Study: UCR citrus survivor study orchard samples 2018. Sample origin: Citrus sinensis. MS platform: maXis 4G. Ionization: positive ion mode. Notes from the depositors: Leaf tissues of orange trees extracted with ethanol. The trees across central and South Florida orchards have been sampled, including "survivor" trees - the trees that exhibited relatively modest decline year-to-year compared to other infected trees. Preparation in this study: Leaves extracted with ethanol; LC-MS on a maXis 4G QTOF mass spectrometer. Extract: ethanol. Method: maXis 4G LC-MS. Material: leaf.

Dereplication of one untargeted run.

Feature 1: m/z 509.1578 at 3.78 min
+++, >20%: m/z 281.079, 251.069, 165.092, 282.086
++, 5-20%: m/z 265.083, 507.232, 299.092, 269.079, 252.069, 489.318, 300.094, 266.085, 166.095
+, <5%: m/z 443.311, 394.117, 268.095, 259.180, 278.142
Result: Unassigned.

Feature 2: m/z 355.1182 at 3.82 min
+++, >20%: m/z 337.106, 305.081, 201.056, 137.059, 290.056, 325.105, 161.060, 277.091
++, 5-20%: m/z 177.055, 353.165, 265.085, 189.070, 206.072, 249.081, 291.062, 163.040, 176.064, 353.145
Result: Composition C20H19O6+; not identified further.
Peak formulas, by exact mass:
- m/z 337.106 C20H17O5+ (loss of H2O)
- m/z 305.081 C19H13O4+ (loss of CH6O2)
- m/z 265.085 C17H13O3+ (loss of C3H6O3)
- m/z 206.072 C15H10O+•
- m/z 189.070 C15H9+
- m/z 177.055 C10H9O3+
- m/z 161.060 C10H9O2+
- m/z 137.059 C8H9O2+

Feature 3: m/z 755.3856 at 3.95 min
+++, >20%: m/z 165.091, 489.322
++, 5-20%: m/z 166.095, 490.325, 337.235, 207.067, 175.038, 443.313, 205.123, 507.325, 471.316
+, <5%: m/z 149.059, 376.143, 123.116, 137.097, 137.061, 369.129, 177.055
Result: Unknown.

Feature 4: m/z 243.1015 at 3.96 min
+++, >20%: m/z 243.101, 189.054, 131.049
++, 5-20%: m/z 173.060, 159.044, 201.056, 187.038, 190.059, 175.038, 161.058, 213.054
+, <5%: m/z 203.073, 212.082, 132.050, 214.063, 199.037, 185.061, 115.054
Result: Composition C15H15O3+; not identified further.
Peak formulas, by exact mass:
- m/z 243.101 precursor
- m/z 213.054 C13H9O3+ (loss of C2H6)
- m/z 189.054 C11H9O3+ (loss of C4H6)
- m/z 187.038 C11H7O3+ (loss of C4H8)
- m/z 175.038 C10H7O3+ (loss of C5H8)
- m/z 173.060 C11H9O2+ (loss of C4H6O)
- m/z 159.044 C10H7O2+ (loss of C5H8O)
- m/z 131.049 C9H7O+
- m/z 115.054 C9H7+

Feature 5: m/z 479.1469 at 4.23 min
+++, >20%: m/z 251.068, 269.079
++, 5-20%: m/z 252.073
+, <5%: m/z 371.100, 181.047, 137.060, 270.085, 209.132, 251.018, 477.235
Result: Composition C28H24NaO6+; not identified further.
Peak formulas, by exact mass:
- m/z 269.079 C14H14NaO4+
- m/z 251.068 C14H12NaO3+

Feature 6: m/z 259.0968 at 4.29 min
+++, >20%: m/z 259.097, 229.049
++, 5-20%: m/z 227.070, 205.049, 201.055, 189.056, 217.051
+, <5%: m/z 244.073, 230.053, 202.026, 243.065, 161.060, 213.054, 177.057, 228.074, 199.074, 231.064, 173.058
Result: Composition C15H15O4+; not identified further.
Peak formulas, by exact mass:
- m/z 259.097 precursor
- m/z 244.073 C14H12O4+•
- m/z 243.065 C14H11O4+ (loss of CH4)
- m/z 231.064 C13H11O4+ (loss of C2H4)
- m/z 229.049 C13H9O4+ (loss of C2H6)
- m/z 227.070 C14H11O3+ (loss of CH4O)
- m/z 213.054 C13H9O3+ (loss of C2H6O)
- m/z 205.049 C11H9O4+ (loss of C4H6)
- m/z 202.026 C11H6O4+•
- m/z 201.055 C12H9O3+ (loss of C3H6O)
- m/z 199.074 C13H11O2+ (loss of C2H4O2)
- m/z 161.060 C10H9O2+ (loss of C5H6O2)

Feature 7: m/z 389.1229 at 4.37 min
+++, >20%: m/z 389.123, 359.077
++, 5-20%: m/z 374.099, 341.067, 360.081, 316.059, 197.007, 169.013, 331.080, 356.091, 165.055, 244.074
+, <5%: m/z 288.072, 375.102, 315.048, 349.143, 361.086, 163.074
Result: [M+H]+ of C20H20O8: 5-Demethylnobiletin, COc1ccc(-c2cc(=O)c3c(O)c(OC)c(OC)c(OC)c3o2)cc1OC, or an isomer much like it.
Candidates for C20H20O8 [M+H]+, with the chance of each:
- 5-Demethylnobiletin, COc1ccc(-c2cc(=O)c3c(O)c(OC)c(OC)c(OC)c3o2)cc1OC (24%)
- UNII-8YB4C23QVN, COc1ccc(-c2cc(=O)c3c(OC)c(OC)c(O)c(OC)c3o2)cc1OC (7%)
- not listed (69%)
Peak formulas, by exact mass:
- m/z 389.123 precursor
- m/z 374.099 C19H18O8+•
- m/z 359.077 C18H15O8+ (loss of C2H6)
- m/z 331.080 C17H15O7+ (loss of C3H6O)
- m/z 197.007 C8H5O6+
- m/z 169.013 C7H5O5+
- m/z 165.055 C9H9O3+

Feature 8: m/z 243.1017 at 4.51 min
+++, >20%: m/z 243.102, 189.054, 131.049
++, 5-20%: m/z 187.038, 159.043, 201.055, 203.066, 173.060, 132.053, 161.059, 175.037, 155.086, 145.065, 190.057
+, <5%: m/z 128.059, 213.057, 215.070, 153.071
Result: Composition C15H15O3+; not identified further.
Peak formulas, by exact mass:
- m/z 243.102 precursor
- m/z 215.070 C13H11O3+ (loss of C2H4)
- m/z 201.055 C12H9O3+ (loss of C3H6)
- m/z 189.054 C11H9O3+ (loss of C4H6)
- m/z 187.038 C11H7O3+ (loss of C4H8)
- m/z 173.060 C11H9O2+ (loss of C4H6O)
- m/z 161.059 C10H9O2+ (loss of C5H6O)
- m/z 159.043 C10H7O2+ (loss of C5H8O)
- m/z 155.086 C12H11+ (loss of C3H4O3)
- m/z 145.065 C10H9O+ (loss of C5H6O2)
- m/z 131.049 C9H7O+

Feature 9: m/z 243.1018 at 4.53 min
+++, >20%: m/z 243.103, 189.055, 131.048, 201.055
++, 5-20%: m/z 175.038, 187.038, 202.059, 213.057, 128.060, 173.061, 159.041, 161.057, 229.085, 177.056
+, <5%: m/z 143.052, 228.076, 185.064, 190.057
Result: Composition C15H15O3+; not identified further. Class: Coumarins and derivatives.
Peak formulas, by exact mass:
- m/z 243.103 precursor
- m/z 229.085 C14H13O3+ (loss of CH2)
- m/z 201.055 C12H9O3+ (loss of C3H6)
- m/z 189.055 C11H9O3+ (loss of C4H6)
- m/z 187.038 C11H7O3+ (loss of C4H8)
- m/z 175.038 C10H7O3+ (loss of C5H8)
- m/z 131.048 C9H7O+

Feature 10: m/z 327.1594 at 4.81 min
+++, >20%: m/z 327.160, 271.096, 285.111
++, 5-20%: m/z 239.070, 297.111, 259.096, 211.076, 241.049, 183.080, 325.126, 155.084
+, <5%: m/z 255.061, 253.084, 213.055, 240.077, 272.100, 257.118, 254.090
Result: Likely formula C20H22O4 ([M+H]+, ion C20H23O4+).
Candidates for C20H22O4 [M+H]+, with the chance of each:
- Dentatin, C=CC(C)(C)c1c2c(c(OC)c3ccc(=O)oc13)C=CC(C)(C)O2 (29%)
- C=CC(C)(C)c1c(OC)c2c(c3ccc(=O)oc13)OC(C)(C)C=C2 (17%)
- not listed (54%)
Peak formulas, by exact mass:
- m/z 327.160 precursor
- m/z 297.111 C18H17O4+ (loss of C2H6)
- m/z 271.096 C16H15O4+ (loss of C4H8)
- m/z 259.096 C15H15O4+ (loss of C5H8)
- m/z 241.049 C14H9O4+ (loss of C6H14)
- m/z 239.070 C15H11O3+ (loss of C5H12O)
- m/z 213.055 C13H9O3+
- m/z 211.076 C14H11O2+
- m/z 183.080 C13H11O+

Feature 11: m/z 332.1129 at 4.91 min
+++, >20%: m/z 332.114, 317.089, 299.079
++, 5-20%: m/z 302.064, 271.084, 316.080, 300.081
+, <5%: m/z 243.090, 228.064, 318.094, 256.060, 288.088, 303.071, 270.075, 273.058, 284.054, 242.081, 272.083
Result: Likely formula C17H17NO6 ([M+H]+, ion C17H18NO6+).
Peak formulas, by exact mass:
- m/z 332.114 precursor
- m/z 317.089 C16H15NO6+•
- m/z 316.080 C16H14NO6+ (loss of CH4)
- m/z 299.079 C16H13NO5+•
- m/z 271.084 C15H13NO4+•
- m/z 270.075 C15H12NO4+ (loss of C2H6O2)
- m/z 256.060 C14H10NO4+ (loss of C3H8O2)
- m/z 243.090 C14H13NO3+•
- m/z 242.081 C14H12NO3+ (loss of C3H6O3)
- m/z 228.064 C10H12O6+•

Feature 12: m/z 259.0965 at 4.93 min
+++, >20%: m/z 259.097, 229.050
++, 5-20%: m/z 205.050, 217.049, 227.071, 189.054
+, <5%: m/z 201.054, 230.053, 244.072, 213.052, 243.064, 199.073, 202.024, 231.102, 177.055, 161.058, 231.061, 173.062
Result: Likely formula C15H14O4 ([M+H]+, ion C15H15O4+).
Candidates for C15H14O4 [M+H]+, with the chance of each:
- Xanthoxyletin, COc1c2c(cc3oc(=O)ccc13)OC(C)(C)C=C2 (24%)
- 5-Methoxyseselin, COc1cc2c(c3oc(=O)ccc13)C=CC(C)(C)O2 (7%)
- not listed (69%)
Peak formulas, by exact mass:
- m/z 259.097 precursor
- m/z 244.072 C14H12O4+•
- m/z 243.064 C14H11O4+ (loss of CH4)
- m/z 231.102 C14H15O3+ (loss of CO)
- m/z 229.050 C13H9O4+ (loss of C2H6)
- m/z 217.049 C12H9O4+ (loss of C3H6)
- m/z 205.050 C11H9O4+ (loss of C4H6)
- m/z 201.054 C12H9O3+ (loss of C3H6O)
- m/z 189.054 C11H9O3+ (loss of C4H6O)
- m/z 177.055 C10H9O3+ (loss of C5H6O)

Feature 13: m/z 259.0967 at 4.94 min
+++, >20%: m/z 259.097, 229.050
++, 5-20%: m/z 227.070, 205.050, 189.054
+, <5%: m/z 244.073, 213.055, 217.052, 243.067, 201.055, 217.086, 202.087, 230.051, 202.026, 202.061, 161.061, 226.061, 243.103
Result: Composition C15H15O4+; not identified further.
Peak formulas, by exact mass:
- m/z 259.097 precursor
- m/z 244.073 C14H12O4+•
- m/z 229.050 C13H9O4+ (loss of C2H6)
- m/z 227.070 C14H11O3+ (loss of CH4O)
- m/z 217.086 C13H13O3+ (loss of C2H2O)
- m/z 213.055 C13H9O3+ (loss of C2H6O)
- m/z 205.050 C11H9O4+ (loss of C4H6)
- m/z 201.055 C12H9O3+ (loss of C3H6O)
- m/z 189.054 C11H9O3+ (loss of C4H6O)

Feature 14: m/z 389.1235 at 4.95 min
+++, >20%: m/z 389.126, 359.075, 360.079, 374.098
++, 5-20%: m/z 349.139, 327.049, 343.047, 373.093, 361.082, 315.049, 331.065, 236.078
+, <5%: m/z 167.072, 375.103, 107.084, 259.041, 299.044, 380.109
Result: No annotation.

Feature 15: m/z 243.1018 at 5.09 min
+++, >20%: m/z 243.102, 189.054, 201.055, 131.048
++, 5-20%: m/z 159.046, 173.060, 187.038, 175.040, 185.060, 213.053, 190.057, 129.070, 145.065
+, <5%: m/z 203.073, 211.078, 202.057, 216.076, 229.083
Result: Composition C15H15O3+; not identified further.
Peak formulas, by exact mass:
- m/z 243.102 precursor
- m/z 201.055 C12H9O3+ (loss of C3H6)
- m/z 189.054 C11H9O3+ (loss of C4H6)
- m/z 187.038 C11H7O3+ (loss of C4H8)
- m/z 185.060 C12H9O2+ (loss of C3H6O)
- m/z 175.040 C10H7O3+ (loss of C5H8)
- m/z 173.060 C11H9O2+ (loss of C4H6O)
- m/z 145.065 C10H9O+ (loss of C5H6O2)
- m/z 131.048 C9H7O+
- m/z 129.070 C10H9+

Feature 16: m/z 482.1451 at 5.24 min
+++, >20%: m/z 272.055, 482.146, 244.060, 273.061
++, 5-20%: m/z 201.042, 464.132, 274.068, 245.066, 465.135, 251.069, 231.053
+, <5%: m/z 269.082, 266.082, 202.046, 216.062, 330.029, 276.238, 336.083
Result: Likely formula C25H23NO9 ([M+H]+, ion C25H24NO9+).
Peak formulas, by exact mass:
- m/z 482.146 precursor
- m/z 464.132 C25H22NO8+ (loss of H2O)
- m/z 272.055 C14H10NO5+
- m/z 244.060 C13H10NO4+
- m/z 201.042 C11H7NO3+•

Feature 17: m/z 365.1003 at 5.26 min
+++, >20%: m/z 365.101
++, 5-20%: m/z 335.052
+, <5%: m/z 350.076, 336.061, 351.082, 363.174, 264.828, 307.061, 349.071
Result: Composition C19H18NaO6+; not identified further.
Peak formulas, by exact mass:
- m/z 365.101 precursor
- m/z 350.076 C18H15NaO6+•
- m/z 336.061 C17H13NaO6+•
- m/z 335.052 C17H12NaO6+ (loss of C2H6)

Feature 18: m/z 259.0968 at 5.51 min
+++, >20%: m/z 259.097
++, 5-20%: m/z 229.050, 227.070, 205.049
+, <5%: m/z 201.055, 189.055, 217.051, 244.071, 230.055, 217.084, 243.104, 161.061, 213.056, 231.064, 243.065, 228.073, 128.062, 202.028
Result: Likely formula C15H14O4 ([M+H]+, ion C15H15O4+).
Candidates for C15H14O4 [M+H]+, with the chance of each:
- Xanthoxyletin, COc1c2c(cc3oc(=O)ccc13)OC(C)(C)C=C2 (24%)
- 5-Methoxyseselin, COc1cc2c(c3oc(=O)ccc13)C=CC(C)(C)O2 (7%)
- not listed (69%)
Peak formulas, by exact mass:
- m/z 259.097 precursor
- m/z 243.065 C14H11O4+ (loss of CH4)
- m/z 231.064 C13H11O4+ (loss of C2H4)
- m/z 229.050 C13H9O4+ (loss of C2H6)
- m/z 227.070 C14H11O3+ (loss of CH4O)
- m/z 205.049 C11H9O4+ (loss of C4H6)
- m/z 201.055 C12H9O3+ (loss of C3H6O)
- m/z 189.055 C11H9O3+ (loss of C4H6O)

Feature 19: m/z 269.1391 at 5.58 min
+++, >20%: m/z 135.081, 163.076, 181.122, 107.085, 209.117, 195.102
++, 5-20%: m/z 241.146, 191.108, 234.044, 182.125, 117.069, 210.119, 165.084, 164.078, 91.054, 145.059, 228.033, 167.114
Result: Composition C14H21O5+; not identified further.
Peak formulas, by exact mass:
- m/z 209.117 C12H17O3+ (loss of C2H4O2)
- m/z 181.122 C11H17O2+ (loss of C3H4O3)
- m/z 163.076 C10H11O2+
- m/z 135.081 C9H11O+
- m/z 117.069 C9H9+
- m/z 107.085 C8H11+
- m/z 91.054 C7H7+

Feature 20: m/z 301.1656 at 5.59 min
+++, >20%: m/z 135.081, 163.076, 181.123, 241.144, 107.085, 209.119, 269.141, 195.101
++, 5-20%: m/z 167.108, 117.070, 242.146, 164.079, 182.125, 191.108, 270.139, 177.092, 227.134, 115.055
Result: Likely formula C15H24O6 ([M+H]+, ion C15H25O6+).
Peak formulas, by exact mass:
- m/z 241.144 C13H21O4+ (loss of C2H4O2)
- m/z 195.101 C11H15O3+
- m/z 181.123 C11H17O2+
- m/z 135.081 C9H11O+
- m/z 117.070 C9H9+
- m/z 115.055 C9H7+
- m/z 107.085 C8H11+

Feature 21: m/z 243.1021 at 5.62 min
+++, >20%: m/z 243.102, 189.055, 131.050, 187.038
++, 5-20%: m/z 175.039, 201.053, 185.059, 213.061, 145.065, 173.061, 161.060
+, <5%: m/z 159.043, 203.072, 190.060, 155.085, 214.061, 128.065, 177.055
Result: Composition C15H15O3+; not identified further. Class: Coumarins and derivatives.
Peak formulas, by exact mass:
- m/z 243.102 precursor
- m/z 189.055 C11H9O3+ (loss of C4H6)
- m/z 187.038 C11H7O3+ (loss of C4H8)
- m/z 185.059 C12H9O2+ (loss of C3H6O)
- m/z 177.055 C10H9O3+ (loss of C5H6)
- m/z 175.039 C10H7O3+ (loss of C5H8)
- m/z 161.060 C10H9O2+ (loss of C5H6O)
- m/z 159.043 C10H7O2+ (loss of C5H8O)
- m/z 155.085 C12H11+ (loss of C3H4O3)
- m/z 145.065 C10H9O+ (loss of C5H6O2)

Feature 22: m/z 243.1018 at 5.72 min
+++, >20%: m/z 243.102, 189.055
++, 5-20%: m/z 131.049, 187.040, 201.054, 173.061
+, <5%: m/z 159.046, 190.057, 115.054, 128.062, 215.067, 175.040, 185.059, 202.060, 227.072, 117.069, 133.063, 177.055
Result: Composition C15H15O3+; not identified further.
Peak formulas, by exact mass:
- m/z 243.102 precursor
- m/z 201.054 C12H9O3+ (loss of C3H6)
- m/z 189.055 C11H9O3+ (loss of C4H6)
- m/z 187.040 C11H7O3+ (loss of C4H8)
- m/z 185.059 C12H9O2+ (loss of C3H6O)
- m/z 177.055 C10H9O3+ (loss of C5H6)
- m/z 131.049 C9H7O+
- m/z 117.069 C9H9+
- m/z 115.054 C9H7+

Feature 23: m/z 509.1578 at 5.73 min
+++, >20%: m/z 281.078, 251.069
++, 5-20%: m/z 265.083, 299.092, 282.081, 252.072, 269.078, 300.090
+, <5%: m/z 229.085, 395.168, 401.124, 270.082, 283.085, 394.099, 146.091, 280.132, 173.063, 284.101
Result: Unknown.

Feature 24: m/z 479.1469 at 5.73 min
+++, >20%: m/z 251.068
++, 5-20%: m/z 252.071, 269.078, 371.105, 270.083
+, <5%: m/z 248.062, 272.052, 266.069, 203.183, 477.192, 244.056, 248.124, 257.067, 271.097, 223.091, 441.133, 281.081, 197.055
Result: Composition C28H24NaO6+; not identified further.
Peak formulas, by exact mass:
- m/z 371.105 C25H16NaO2+
- m/z 269.078 C14H14NaO4+
- m/z 251.068 C14H12NaO3+

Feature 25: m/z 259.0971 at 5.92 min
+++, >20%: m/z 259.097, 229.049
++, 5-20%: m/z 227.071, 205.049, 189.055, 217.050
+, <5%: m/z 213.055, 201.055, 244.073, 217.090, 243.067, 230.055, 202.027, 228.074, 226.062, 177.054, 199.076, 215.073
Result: Likely formula C15H14O4 ([M+H]+, ion C15H15O4+). Class: Coumarins and derivatives.
Candidates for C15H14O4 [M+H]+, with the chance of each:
- Xanthoxyletin, COc1c2c(cc3oc(=O)ccc13)OC(C)(C)C=C2 (24%)
- 5-Methoxyseselin, COc1cc2c(c3oc(=O)ccc13)C=CC(C)(C)O2 (7%)
- not listed (69%)
Peak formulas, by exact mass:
- m/z 259.097 precursor
- m/z 244.073 C14H12O4+•
- m/z 229.049 C13H9O4+ (loss of C2H6)
- m/z 213.055 C13H9O3+ (loss of C2H6O)
- m/z 205.049 C11H9O4+ (loss of C4H6)
- m/z 202.027 C11H6O4+•
- m/z 201.055 C12H9O3+ (loss of C3H6O)
- m/z 189.055 C11H9O3+ (loss of C4H6O)
- m/z 177.054 C10H9O3+ (loss of C5H6O)

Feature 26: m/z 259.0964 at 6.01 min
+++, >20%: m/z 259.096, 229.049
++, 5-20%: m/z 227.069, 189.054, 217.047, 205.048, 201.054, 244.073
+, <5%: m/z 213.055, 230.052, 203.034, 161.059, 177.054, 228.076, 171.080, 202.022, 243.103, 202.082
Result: Likely formula C15H14O4 ([M+H]+, ion C15H15O4+).
Candidates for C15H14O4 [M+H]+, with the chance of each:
- Xanthoxyletin, COc1c2c(cc3oc(=O)ccc13)OC(C)(C)C=C2 (24%)
- 5-Methoxyseselin, COc1cc2c(c3oc(=O)ccc13)C=CC(C)(C)O2 (7%)
- not listed (69%)
Peak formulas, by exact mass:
- m/z 259.096 precursor
- m/z 244.073 C14H12O4+•
- m/z 229.049 C13H9O4+ (loss of C2H6)
- m/z 227.069 C14H11O3+ (loss of CH4O)
- m/z 213.055 C13H9O3+ (loss of C2H6O)
- m/z 203.034 C11H7O4+ (loss of C4H8)
- m/z 201.054 C12H9O3+ (loss of C3H6O)
- m/z 189.054 C11H9O3+ (loss of C4H6O)
- m/z 177.054 C10H9O3+ (loss of C5H6O)
- m/z 171.080 C12H11O+ (loss of C3H4O3)
- m/z 161.059 C10H9O2+ (loss of C5H6O2)

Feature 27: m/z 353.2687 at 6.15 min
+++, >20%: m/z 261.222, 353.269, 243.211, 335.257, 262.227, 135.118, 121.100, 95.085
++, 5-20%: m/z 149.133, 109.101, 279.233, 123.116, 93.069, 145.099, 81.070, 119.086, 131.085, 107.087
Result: Composition C21H37O4+; not identified further. Class: Fatty Acyls.
Peak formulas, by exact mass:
- m/z 353.269 precursor
- m/z 335.257 C21H35O3+ (loss of H2O)
- m/z 261.222 C18H29O+ (loss of C3H8O3)
- m/z 243.211 C18H27+
- m/z 149.133 C11H17+
- m/z 135.118 C10H15+
- m/z 131.085 C10H11+
- m/z 119.086 C9H11+
- m/z 109.101 C8H13+
- m/z 95.085 C7H11+
- m/z 81.070 C6H9+

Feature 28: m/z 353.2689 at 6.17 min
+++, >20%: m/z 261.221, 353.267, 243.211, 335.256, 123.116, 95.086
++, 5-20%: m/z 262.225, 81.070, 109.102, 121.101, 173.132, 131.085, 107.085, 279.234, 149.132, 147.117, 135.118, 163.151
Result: Composition C21H37O4+; not identified further.
Peak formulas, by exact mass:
- m/z 353.267 precursor
- m/z 261.221 C18H29O+ (loss of C3H8O3)
- m/z 243.211 C18H27+
- m/z 173.132 C13H17+
- m/z 149.132 C11H17+
- m/z 147.117 C11H15+
- m/z 131.085 C10H11+
- m/z 123.116 C9H15+
- m/z 121.101 C9H13+
- m/z 107.085 C8H11+
- m/z 95.086 C7H11+
- m/z 81.070 C6H9+

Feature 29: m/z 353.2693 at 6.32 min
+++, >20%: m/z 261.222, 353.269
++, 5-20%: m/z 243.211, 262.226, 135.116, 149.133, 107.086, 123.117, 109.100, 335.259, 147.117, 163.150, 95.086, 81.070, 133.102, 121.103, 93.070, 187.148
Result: Composition C21H37O4+; not identified further.
Peak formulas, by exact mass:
- m/z 353.269 precursor
- m/z 261.222 C18H29O+ (loss of C3H8O3)
- m/z 243.211 C18H27+
- m/z 187.148 C14H19+
- m/z 149.133 C11H17+
- m/z 147.117 C11H15+
- m/z 135.116 C10H15+
- m/z 123.117 C9H15+
- m/z 109.100 C8H13+
- m/z 107.086 C8H11+
- m/z 95.086 C7H11+
- m/z 93.070 C7H9+
- m/z 81.070 C6H9+
